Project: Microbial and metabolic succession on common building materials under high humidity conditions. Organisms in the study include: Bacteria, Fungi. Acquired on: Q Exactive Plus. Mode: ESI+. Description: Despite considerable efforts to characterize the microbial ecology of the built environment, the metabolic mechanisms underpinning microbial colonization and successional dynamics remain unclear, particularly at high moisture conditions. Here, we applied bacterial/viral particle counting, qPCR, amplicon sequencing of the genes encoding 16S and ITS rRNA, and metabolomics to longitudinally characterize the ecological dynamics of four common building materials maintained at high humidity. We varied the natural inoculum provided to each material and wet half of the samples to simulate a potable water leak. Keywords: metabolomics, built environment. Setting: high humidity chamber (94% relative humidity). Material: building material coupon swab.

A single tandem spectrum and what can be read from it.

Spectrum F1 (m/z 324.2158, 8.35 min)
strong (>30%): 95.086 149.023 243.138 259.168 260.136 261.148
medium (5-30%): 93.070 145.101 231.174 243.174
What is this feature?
The ion is C18H30NO4+. Estimated probability 0.99.
Peak formulas, by exact mass: 93.070 = C7H9+; 95.086 = C7H11+; 145.101 = C11H13+ (loss of C7H17NO4); 149.023 = C8H5O3+ (loss of C10H25NO); 231.174 = C16H23O+ (loss of C2H7NO3); 243.138 = C16H19O2+ (loss of C2H11NO2); 243.174 = C17H23O+ (loss of CH7NO3); 259.168 = C17H23O2+ (loss of CH7NO2); 261.148 = C16H21O3+ (loss of C2H9NO)
